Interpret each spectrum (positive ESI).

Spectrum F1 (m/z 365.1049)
124.037 = 244
143.031 = 2656 = C4H8NaO4+
144.035 = 233
203.052 = 464 = C6H12NaO6+ (C6H10O5 lost)
204.018 = 206
244.079 = 1104
245.082 = 160
246.027 = 160
305.084 = 190 = C10H18NaO9+ (C2H4O2 lost)
365.105 = 10000 = precursor
-> C12H22NaO11+; most likely C12H22O11 as [M+Na]+. No structure assigned. RT 0.3 min.
Ranked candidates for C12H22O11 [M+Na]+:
- Kojibiose, O=CC(OC1OC(CO)C(O)C(O)C1O)C(O)C(O)C(O)CO, p=19%
- O=CC(OC(C=O)C(O)C(O)C(O)CO)C(O)C(O)C(O)CO, p=7%
- something else, p=74%

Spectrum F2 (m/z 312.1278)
85.028 = 1322 = C4H5O2+
97.028 = 1295 = C5H5O2+
132.065 = 3469 = C5H10NO3+ (C6H12O6 lost)
144.065 = 2336 = C6H10NO3+ (C5H12O6 lost)
162.076 = 1337 = C6H12NO4+ (C5H10O5 lost)
240.086 = 1095 = C11H14NO5+ (H8O4 lost)
258.097 = 3599 = C11H16NO6+ (3 H2O lost)
276.108 = 10000 = C11H18NO7+ (2 H2O lost)
294.119 = 4529 = C11H20NO8+ (H2O lost)
312.128 = 2566 = precursor
-> C11H22NO9+; most likely C11H21NO9 as [M+H]+. No structure assigned. RT 0.3 min.

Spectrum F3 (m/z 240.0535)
122.060 = 1853 = C7H8NO+ (H6O5S lost)
126.022 = 1785 = C2H8NO3S+ (C5H6O3 lost)
138.022 = 8301 = C3H8NO3S+ (C4H6O3 lost)
152.038 = 1256 = C4H10NO3S+ (C3H4O3 lost)
168.032 = 2380 = C4H10NO4S+ (C3H4O2 lost)
180.032 = 5303 = C5H10NO4S+ (C2H4O2 lost)
198.985 = 1858
204.032 = 8027 = C7H10NO4S+ (2 H2O lost)
222.043 = 6641 = C7H12NO5S+ (H2O lost)
240.054 = 10000 = precursor
-> The ion is C7H14NO6S+. RT 0.3 min.

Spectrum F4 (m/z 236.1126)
86.060 = 2578 = C4H8NO+ (C5H10O5 lost)
87.044 = 2686 = C4H7O2+ (C5H11NO4 lost)
97.028 = 2581 = C5H5O2+ (C4H13NO4 lost)
98.060 = 2646 = C5H8NO+ (C4H10O5 lost)
122.024 = 1925 = C6H4NO2+ (C3H14O4 lost)
123.079 = 2467
182.081 = 3545 = C9H12NO3+ (3 H2O lost)
200.092 = 3618 = C9H14NO4+ (2 H2O lost)
218.102 = 10000 = C9H16NO5+ (H2O lost)
236.114 = 2146 = precursor
-> C9H18NO6+; most likely C9H17NO6 as [M+H]+. No structure assigned. Likely class: Carboxylic acids and derivatives. RT 0.3 min.

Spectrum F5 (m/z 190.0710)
72.081 = 8280 = C4H10N+ (C3H2O5 lost)
84.081 = 10000 = C5H10N+ (C2H2O5 lost)
86.096 = 8389
88.039 = 9390 = C3H6NO2+ (C4H6O3 lost)
101.060 = 9959 = C5H9O2+ (C2H3NO3 lost)
130.086 = 6851
144.102 = 5836
154.122 = 7772
172.133 = 6597
190.071 = 7608 = precursor
-> Ion formula probably C7H12NO5+. RT 0.4 min.

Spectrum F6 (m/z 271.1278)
70.065 = 7202 = C4H8N+
84.081 = 5713 = C5H10N+ (C7H9NO5 lost)
110.071 = 2683
116.070 = 1705 = C5H10NO2+ (C7H9NO3 lost)
127.086 = 1693 = C6H11N2O+ (C6H8O4 lost)
128.070 = 2261 = C6H10NO2+ (C6H9NO3 lost)
152.070 = 1753 = C8H10NO2+ (C4H9NO3 lost)
156.076 = 1499
253.119 = 3748 = C12H17N2O4+ (H2O lost)
271.130 = 10000 = precursor
-> Ion C12H19N2O5+; neutral C12H18N2O5, RDBE 5; structure open. RT 0.5 min.

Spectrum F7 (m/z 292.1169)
91.054 = 4614 = C7H7+
97.028 = 7798 = C5H5O2+ (C10H13NO3 lost)
102.055 = 4729 = C4H8NO2+ (C11H10O3 lost)
112.039 = 4905 = C5H6NO2+ (C10H12O3 lost)
120.081 = 3423 = C8H10N+ (C7H8O5 lost)
143.058 = 5366
198.091 = 4717 = C13H12NO+ (C2H6O4 lost)
244.096 = 5732 = C14H14NO3+ (CH4O2 lost)
246.112 = 4016 = C14H16NO3+ (CH2O2 lost)
292.117 = 10000 = precursor
-> Ion formula probably C15H18NO5+. RT 0.5 min.

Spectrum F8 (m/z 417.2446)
70.065 = 1354 = C4H8N+
72.081 = 928 = C4H10N+
84.081 = 2278 = C5H10N+
86.096 = 9927 = C5H12N+
116.070 = 1024 = C5H10NO2+
156.113 = 1054 = C7H14N3O+
158.093 = 2250 = C6H12N3O2+
175.119 = 4856 = C6H15N4O2+
271.177 = 839 = C12H23N4O3+ (C5H10N2O3 lost)
417.246 = 10000 = precursor
-> C17H33N6O6+; most likely C17H32N6O6 as [M+H]+. No structure assigned. RT 0.7 min.

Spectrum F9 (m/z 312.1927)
70.065 = 10000 = C4H8N+
84.081 = 782
116.071 = 3025 = C5H10NO2+ (C10H16N2O2 lost)
168.173 = 490
169.134 = 729 = C9H17N2O+ (C6H9NO3 lost)
197.128 = 1738 = C10H17N2O2+ (C5H9NO2 lost)
199.070 = 498
213.123 = 8018 = C10H17N2O3+ (C5H9NO lost)
215.139 = 976
295.165 = 905
-> [M+H]+ of C15H25N3O4. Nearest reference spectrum Val-pro-pro, CC(C)C(N)C(=O)N1CCCC1C(=O)N1CCCC1C(=O)O; the fit is partial, so an isomer is as likely. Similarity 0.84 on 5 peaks. RT 0.7 min.

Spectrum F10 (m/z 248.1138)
70.056 = 247
70.065 = 465 = C4H8N+ (C7H6N4O2 lost)
88.040 = 318 = C3H6NO2+ (C8H8N4 lost)
107.905 = 296
116.071 = 367 = C5H10NO2+ (C6H4N4 lost)
160.076 = 514
215.080 = 381 = C10H9N5O+•
230.104 = 2056 = C11H12N5O+ (H2O lost)
248.114 = 10000 = precursor
-> C11H14N5O2+; most likely C11H13N5O2 as [M+H]+. No structure assigned. RT 0.7 min.
Ranked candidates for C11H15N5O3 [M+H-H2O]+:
- Galidesivir, N=c1[nH]cnc2c(C3NC(CO)C(O)C3O)c[nH]c12, p=13%
- something else, p=87%

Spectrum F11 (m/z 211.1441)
70.065 = 804 = C4H8N+ (C7H11NO2 lost)
85.040 = 854 = C3H5N2O+ (C8H14O lost)
113.035 = 1716 = C4H5N2O2+ (C7H14 lost)
113.107 = 885 = C6H13N2+ (C5H6O2 lost)
141.102 = 3284 = C7H13N2O+ (C4H6O lost)
151.123 = 4045 = C9H15N2+ (C2H4O2 lost)
166.086 = 5493 = C9H12NO2+ (C2H7N lost)
184.096 = 3176
193.133 = 5522 = C11H17N2O+ (H2O lost)
211.144 = 10000 = precursor
-> The ion is C11H19N2O2+. RT 1.1 min.

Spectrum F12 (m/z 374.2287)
72.081 = 758 = C4H10N+
86.096 = 10000 = C5H12N+
116.071 = 1015 = C5H10NO2+
157.135 = 685
168.884 = 743
199.181 = 3413 = C11H23N2O+ (C6H9NO5 lost)
227.176 = 1199 = C12H23N2O2+ (C5H9NO4 lost)
253.003 = 692
307.161 = 872
337.057 = 726
-> C17H32N3O6+; most likely C17H31N3O6 as [M+H]+. No structure assigned. RT 1.2 min.
Ranked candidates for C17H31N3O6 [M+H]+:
- Ile-Ile-Glu, CCC(C)C(N)C(=O)NC(C(=O)NC(CCC(=O)O)C(=O)O)C(C)CC, p=6%
- Leu-Leu-Glu, CC(C)CC(N)C(=O)NC(CC(C)C)C(=O)NC(CCC(=O)O)C(=O)O, p=6%
- Ile-Leu-Glu, CCC(C)C(N)C(=O)NC(CC(C)C)C(=O)NC(CCC(=O)O)C(=O)O, p=5%
- something else, p=83%

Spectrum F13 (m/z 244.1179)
70.065 = 2336 = C4H8N+ (C7H10O5 lost)
84.081 = 2303 = C5H10N+ (C6H8O5 lost)
96.044 = 3708 = C5H6NO+ (C6H12O4 lost)
103.054 = 1425 = C8H7+ (C3H11NO5 lost)
131.049 = 4075 = C9H7O+ (C2H11NO4 lost)
138.091 = 3447 = C8H12NO+ (C3H6O4 lost)
180.102 = 10000 = C10H14NO2+ (CH2O2 + H2O lost)
198.112 = 5171 = C10H16NO3+ (CH2O2 lost)
208.097 = 2272 = C11H14NO3+ (2 H2O lost)
244.118 = 1405 = precursor
-> The ion is C11H18NO5+. RT 2.2 min.
Ranked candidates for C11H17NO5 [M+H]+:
- 1-(4-carboxybutanoylamino)cyclopentane-1-carboxylic acid, O=C(O)CCCC(=O)NC1(C(=O)O)CCCC1, p=27%
- something else, p=73%

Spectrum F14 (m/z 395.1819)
70.065 = 2615 = C4H8N+
86.096 = 5244 = C5H12N+
116.071 = 3076 = C5H10NO2+
120.081 = 2542 = C8H10N+
185.165 = 2156 = C10H21N2O+
198.091 = 6519 = C13H12NO+ (C6H15NO6 lost)
234.112 = 10000 = C13H16NO3+ (C6H11NO4 lost)
341.149 = 8340 = C19H21N2O4+ (3 H2O lost)
359.159 = 4646 = C19H23N2O5+ (2 H2O lost)
377.170 = 2313 = C19H25N2O6+ (H2O lost)
-> The ion is C19H27N2O7+. RT 2.4 min.

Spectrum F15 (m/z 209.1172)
107.085 = 2012 = C8H11+ (C4H6O3 lost)
121.101 = 5024 = C9H13+ (C3H4O3 lost)
131.085 = 5640 = C10H11+ (C2H6O3 lost)
135.117 = 4170 = C10H15+ (C2H2O3 lost)
145.101 = 7095 = C11H13+ (CH2O2 + H2O lost)
149.096 = 10000 = C10H13O+ (C2H4O2 lost)
163.112 = 6855 = C11H15O+ (CH2O2 lost)
167.107 = 3140 = C10H15O2+ (C2H2O lost)
191.106 = 6289 = C12H15O2+ (H2O lost)
209.116 = 5952 = precursor
-> Tentative: 2-Methyl-3-methoxy-4-phenylbutyric acid (C12H16O3, [M+H]+), COC(Cc1ccccc1)C(C)C(=O)O, or a close isomer. RT 2.7 min.

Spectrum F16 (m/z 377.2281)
70.065 = 1808 = C4H8N+
84.081 = 768 = C5H10N+
86.096 = 3501 = C5H12N+
96.044 = 1365 = C5H6NO+
164.107 = 4109 = C10H14NO+
166.123 = 2479 = C10H16NO+
182.117 = 783 = C10H16NO2+ (C7H17NO5 lost)
200.128 = 5986 = C10H18NO3+ (C7H15NO4 lost)
210.112 = 836
323.196 = 10000 = C17H27N2O4+ (3 H2O lost)
-> C17H33N2O7+; most likely C17H32N2O7 as [M+H]+. No structure assigned. RT 3.1 min.

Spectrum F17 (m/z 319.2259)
87.044 = 3704 = C4H7O2+ (piece *CCCC(=O)O)
115.039 = 2446 = C5H7O3+
131.086 = 3196 = C10H11+ (C10H20O3 lost)
143.086 = 2437 = C11H11+ (C9H20O3 lost)
157.101 = 2742 = C12H13+ (C8H18O3 lost)
171.117 = 2832 = C13H15+ (C7H16O3 lost)
275.200 = 3201 = C18H27O2+ (C2H4O lost)
283.204 = 2588 = C20H27O+ (2 H2O lost)
301.215 = 10000 = C20H29O2+ (H2O lost)
319.229 = 8594 = precursor
-> Putatively PGB1 (C20H32O4, [M+H-H2O]+): CCCCCC(O)C=CC1=C(CCCCCCC(=O)O)C(=O)CC1. (Lipids and lipid-like molecules > Fatty Acyls). RT 4.4 min.

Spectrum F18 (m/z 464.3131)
67.055 = 632
69.070 = 795
70.065 = 542
81.070 = 830 = C6H9+
84.081 = 1042 = C5H10N+
155.010 = 687 = C3H8O5P+
292.299 = 10000 = C20H38N+ (C3H9O6P lost)
310.309 = 7256 = C20H40NO+ (C3H7O5P lost)
446.303 = 3240 = C23H45NO5P+ (H2O lost)
464.315 = 1202 = precursor
-> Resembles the [M+H]+ spectrum of LPE O-16:1 (m/z 438.2979); the precursor differs by +C2H2. Ion C23H47NO6P+, neutral C23H46NO6P. Probably C2H2 more (two carbons and a double bond); the site is not known. The link is tentative. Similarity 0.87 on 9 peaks. RT 6.5 min.

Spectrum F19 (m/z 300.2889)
53.057 = 283
57.070 = 541 = C4H9+
60.025 = 326
62.060 = 10000 = C2H8NO+
240.915 = 417
282.168 = 472
283.264 = 1587 = C18H35O2+ (NH3 lost)
300.288 = 1910 = precursor
-> Lipid: NAE 16:0 (C18H37NO2, [M+H]+). Branching and the place of the chain on the backbone are not determined. RT 7.3 min.

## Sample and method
Source: Mus musculus
Mass spectrometer: Q Exactive
This injection: sleep: sleep deprivation; method: C18 reverse phase, positive mode, Q Exactive; extract: methanol-water (1:1); treatment: BBS (control); latitude and longitude as deposited: 42.06 N, 87.67 W; strain: C57BL/6N; time: necropsy; material: stool
Project: ONR Primary - Stool
Tags: sleep, GNPS, ONR, Stool, Metabolomics
